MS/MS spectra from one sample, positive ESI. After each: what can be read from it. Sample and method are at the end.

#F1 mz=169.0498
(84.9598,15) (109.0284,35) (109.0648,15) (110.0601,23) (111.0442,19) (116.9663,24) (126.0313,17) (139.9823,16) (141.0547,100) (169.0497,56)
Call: Ion C8H9O4+, likely [M+H]+ of C8H8O4; structure open. RT 0.1 min.
Candidates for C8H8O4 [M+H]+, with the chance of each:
17% 2,6-Dimethoxyquinone, COC1=CC(=O)C=C(OC)C1=O
10% 2,5-Dimethoxy-1,4-benzoquinone, COC1=CC(=O)C(OC)=CC1=O
4% 4,5-dimethoxycyclohexa-3,5-diene-1,2-dione, COC1=CC(=O)C(=O)C=C1OC
4% 3,5-dimethoxycyclohexa-3,5-diene-1,2-dione, COC1=CC(=O)C(=O)C(OC)=C1
3% 2,3-Dimethoxy-1,4-benzoquinone, COC1=C(OC)C(=O)C=CC1=O
62% not listed
Assigned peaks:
109.0284 C6H5O2+
111.0442 C6H7O2+
126.0313 C6H6O3+•
141.0547 C7H9O3+
169.0497 C8H9O4+ precursor

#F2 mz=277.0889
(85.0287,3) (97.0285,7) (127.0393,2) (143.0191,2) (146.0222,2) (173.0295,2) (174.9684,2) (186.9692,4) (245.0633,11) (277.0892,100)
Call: Ion C9H18NaO8+, likely [M+Na]+ of C9H18O8; structure open. RT 0.3 min.
Assigned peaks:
85.0287 C4H5O2+
97.0285 C5H5O2+
127.0393 C6H7O3+
143.0191 C2H7O7+
173.0295 C3H9O8+
245.0633 C8H14NaO7+
277.0892 C9H18NaO8+ precursor

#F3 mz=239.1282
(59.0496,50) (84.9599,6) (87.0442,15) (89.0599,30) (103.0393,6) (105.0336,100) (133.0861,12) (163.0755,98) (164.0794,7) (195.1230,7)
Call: Ion C13H19O4+, likely [M+H]+ of C13H18O4; structure open. RT 0.1 min.
Candidates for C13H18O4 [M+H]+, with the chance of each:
14% 2-[2-(2-methoxyethoxy)ethoxy]-1-phenylethanone, COCCOCCOCC(=O)c1ccccc1
9% 1-(2-hydroxypropoxy)propan-2-yl benzoate, CC(O)COCC(C)OC(=O)c1ccccc1
77% not listed
Assigned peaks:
59.0496 C3H7O+
87.0442 C4H7O2+
89.0599 C4H9O2+
103.0393 C4H7O3+
105.0336 C7H5O+
133.0861 C6H13O3+
163.0755 C10H11O2+

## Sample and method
Species: Homo sapiens
Mass spectrometer: Q Exactive
Material: arm skin swab
Time: day 1
Extract: ethanol-water (9:1)
Method: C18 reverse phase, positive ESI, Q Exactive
Keywords: SEED, untargeted metabolomics, fecal
